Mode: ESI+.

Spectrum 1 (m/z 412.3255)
1) 59.0490	100 (C3H7O+)
2) 117.0907	47 (C6H13O2+)
3) 364.1562	35
4) 87.0438	31 (C4H7O2+)
5) 89.0594	14 (C4H9O2+)
6) 175.1324	14 (C9H19O3+)
7) 340.1563	7
8) 365.1585	7
9) 57.0334	7 (C3H5O+)
10) 99.0801	5 (C6H11O+)
11) 115.0750	5 (C6H11O2+)
12) 133.0855	5
13) 73.0283	4
14) 350.1758	4
15) 69.0697	4
16) 101.0593	3
Assignment: C20H46NO7+; most likely C20H42O7 as [M+NH4]+. No structure assigned. Eluted at 10.1 min.
Possible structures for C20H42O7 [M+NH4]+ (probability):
CCOC(C)COC(C)COC(C)COC(C)COC(C)COC(C)CO 11%
CCOCC(C)OCC(C)OCC(C)OCC(C)OCC(C)OCC(C)O 11%
not listed 78%

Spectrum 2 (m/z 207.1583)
1) 73.0646	100 (C4H9O+)
2) 130.9660	25
3) 59.0490	20 (C3H7O+)
4) 131.9500	13
5) 57.0333	5 (C3H5O+)
6) 131.1063	4
7) 74.0679	3
Assignment: C10H23O4+; most likely C10H22O4 as [M+H]+. No structure assigned. Eluted at 10.1 min.
Possible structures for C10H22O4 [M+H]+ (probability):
COCC(C)OCC(C)OCC(C)O 37%
2-[2-(2-methoxypropoxy)propoxy]propan-1-ol, COC(C)COC(C)COC(C)CO 7%
1-[2-(2-methoxypropoxy)propoxy]propan-2-ol, COC(C)COC(C)COCC(C)O 5%
not listed 51%

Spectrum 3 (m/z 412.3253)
1) 59.0490	100 (C3H7O+)
2) 117.0907	48 (C6H13O2+)
3) 364.1559	32
4) 87.0438	29 (C4H7O2+)
5) 175.1324	13 (C9H19O3+)
6) 89.0594	10 (C4H9O2+)
7) 340.1563	9
8) 57.0334	7 (C3H5O+)
9) 365.1580	7
10) 99.0801	5 (C6H11O+)
11) 115.0751	4 (C6H11O2+)
12) 133.0855	4
Assignment: C20H46NO7+; most likely C20H42O7 as [M+NH4]+. No structure assigned. Eluted at 10.1 min.
Possible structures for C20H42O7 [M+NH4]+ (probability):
CCOC(C)COC(C)COC(C)COC(C)COC(C)COC(C)CO 11%
CCOCC(C)OCC(C)OCC(C)OCC(C)OCC(C)OCC(C)O 11%
not listed 78%

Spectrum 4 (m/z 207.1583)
1) 73.0645	100 (C4H9O+)
2) 130.9659	24
3) 59.0489	21 (C3H7O+)
4) 131.9500	12
5) 57.0333	5 (C3H5O+)
6) 131.1062	4
7) 149.9604	3
8) 118.9660	3
9) 74.0679	3
Assignment: C10H23O4+; most likely C10H22O4 as [M+H]+. No structure assigned. Likely class: Organooxygen compounds. Eluted at 10.1 min.
Possible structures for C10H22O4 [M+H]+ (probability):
COCC(C)OCC(C)OCC(C)O 37%
2-[2-(2-methoxypropoxy)propoxy]propan-1-ol, COC(C)COC(C)COC(C)CO 7%
1-[2-(2-methoxypropoxy)propoxy]propan-2-ol, COC(C)COC(C)COCC(C)O 5%
not listed 51%

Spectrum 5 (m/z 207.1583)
1) 73.0646	100 (C4H9O+)
2) 130.9660	26
3) 59.0490	23 (C3H7O+)
4) 131.9500	13
5) 57.0333	6 (C3H5O+)
6) 118.9660	4
7) 74.0679	4
8) 131.1063	4
Assignment: C10H23O4+; most likely C10H22O4 as [M+H]+. No structure assigned. Eluted at 10.1 min.
Possible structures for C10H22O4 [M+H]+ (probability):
COCC(C)OCC(C)OCC(C)O 37%
2-[2-(2-methoxypropoxy)propoxy]propan-1-ol, COC(C)COC(C)COC(C)CO 7%
1-[2-(2-methoxypropoxy)propoxy]propan-2-ol, COC(C)COC(C)COCC(C)O 5%
not listed 51%

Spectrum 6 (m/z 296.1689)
1) 59.0490	100 (C3H7O+)
2) 73.0282	49 (C3H5O2+)
3) 87.0438	37 (C4H7O2+)
4) 117.0906	37 (C6H13O2+)
5) 281.0504	30
6) 89.0594	20 (C4H9O2+)
7) 101.0593	17 (C5H9O2+)
8) 251.1842	13
9) 133.0855	9
10) 283.0299	9
11) 57.0698	8 (C4H9+)
12) 239.9300	8
13) 232.9273	7
14) 233.1535	7
15) 201.1637	7
16) 69.0697	7 (C5H9+)
17) 103.0749	7 (C5H11O2+)
18) 175.1321	7 (C9H19O3+)
Assignment: C12H26NO7+; most likely C12H22O7 as [M+NH4]+. No structure assigned. Eluted at 10.1 min.

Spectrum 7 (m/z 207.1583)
1) 73.0645	100 (C4H9O+)
2) 130.9660	24
3) 59.0490	22 (C3H7O+)
4) 131.9500	12
5) 57.0333	6 (C3H5O+)
6) 131.1063	5 (C7H15O2+ (C3H8O2 lost))
7) 118.9660	3
8) 149.9605	3
Assignment: C10H23O4+; most likely C10H22O4 as [M+H]+. No structure assigned. Likely class: Organooxygen compounds. Eluted at 10.1 min.
Possible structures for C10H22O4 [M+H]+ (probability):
COCC(C)OCC(C)OCC(C)O 37%
2-[2-(2-methoxypropoxy)propoxy]propan-1-ol, COC(C)COC(C)COC(C)CO 7%
1-[2-(2-methoxypropoxy)propoxy]propan-2-ol, COC(C)COC(C)COCC(C)O 5%
not listed 51%

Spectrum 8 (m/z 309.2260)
1) 59.0489	100 (C3H7O+)
2) 89.0593	42 (C4H9O2+)
3) 101.0593	23 (C5H9O2+)
4) 151.0960	19 (C6H15O4+)
5) 117.0905	17 (C6H13O2+)
6) 73.0281	16 (C3H5O2+)
7) 71.0853	13 (C5H11+)
8) 57.0697	11 (C4H9+)
9) 85.1008	11 (C6H13+)
10) 133.0854	10
11) 87.0437	8 (C4H7O2+)
12) 99.0800	7 (C6H11O+)
13) 57.0333	6 (C3H5O+)
14) 286.1089	4
15) 81.0696	4
Assignment: C15H33O6+; most likely C15H32O6 as [M+H]+. No structure assigned. Eluted at 10.1 min.

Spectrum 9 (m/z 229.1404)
1) 229.1405	100 (precursor)
2) 95.0851	21 (C7H11+)
3) 101.1150	19
4) 100.1117	18
5) 83.0853	15 (C6H11+)
6) 109.1008	14 (C8H13+)
7) 175.1475	12
8) 57.0698	11 (C4H9+)
9) 81.0695	9 (C6H9+)
10) 210.1680	9
11) 97.1007	8 (C7H13+)
12) 193.1581	7
13) 164.9813	7
14) 69.0695	6 (C5H9+)
15) 147.1165	6
16) 119.0852	5 (C9H11+)
17) 67.0540	4 (C5H7+)
18) 85.0646	4 (C5H9O+)
Assignment: C10H22NaO4+; most likely C10H22O4 as [M+Na]+. No structure assigned. This ion alone may not settle the call. Eluted at 10.2 min.

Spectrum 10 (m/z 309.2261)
1) 59.0490	100 (C3H7O+)
2) 89.0594	40 (C4H9O2+)
3) 151.0961	21 (C6H15O4+)
4) 101.0593	21 (C5H9O2+)
5) 117.0907	18 (C6H13O2+)
6) 73.0282	15 (C3H5O2+)
7) 133.0855	11
8) 71.0853	10 (C5H11+)
9) 57.0697	10 (C4H9+)
10) 85.1008	10 (C6H13+)
11) 87.0437	9 (C4H7O2+)
12) 57.0333	7 (C3H5O+)
13) 99.0801	4 (C6H11O+)
Assignment: C15H33O6+; most likely C15H32O6 as [M+H]+. No structure assigned. Eluted at 10.2 min.

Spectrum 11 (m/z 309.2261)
1) 59.0489	100 (C3H7O+)
2) 89.0594	33 (C4H9O2+)
3) 101.0593	22 (C5H9O2+)
4) 151.0961	20 (C6H15O4+)
5) 117.0906	17 (C6H13O2+)
6) 73.0282	12 (C3H5O2+)
7) 57.0697	9 (C4H9+)
8) 85.1009	9 (C6H13+)
9) 133.0855	9
10) 71.0853	9 (C5H11+)
11) 87.0437	7 (C4H7O2+)
12) 57.0333	7 (C3H5O+)
13) 99.0800	5 (C6H11O+)
14) 286.1093	4
Assignment: C15H33O6+; most likely C15H32O6 as [M+H]+. No structure assigned. Likely class: Organooxygen compounds. Eluted at 10.2 min.

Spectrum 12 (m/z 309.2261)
1) 59.0490	100 (C3H7O+)
2) 89.0594	39 (C4H9O2+)
3) 151.0961	21 (C6H15O4+)
4) 101.0593	20 (C5H9O2+)
5) 117.0906	16 (C6H13O2+)
6) 73.0282	14 (C3H5O2+)
7) 57.0697	11 (C4H9+)
8) 71.0853	10 (C5H11+)
9) 85.1009	10 (C6H13+)
10) 133.0855	9
11) 57.0334	8 (C3H5O+)
12) 87.0437	8 (C4H7O2+)
13) 99.0799	5 (C6H11O+)
Assignment: C15H33O6+; most likely C15H32O6 as [M+H]+. No structure assigned. Eluted at 10.2 min.

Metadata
Organism or sample type: Archangium primigenium
Instrument: Orbitrap Fusion
Method: Orbitrap Fusion
Study: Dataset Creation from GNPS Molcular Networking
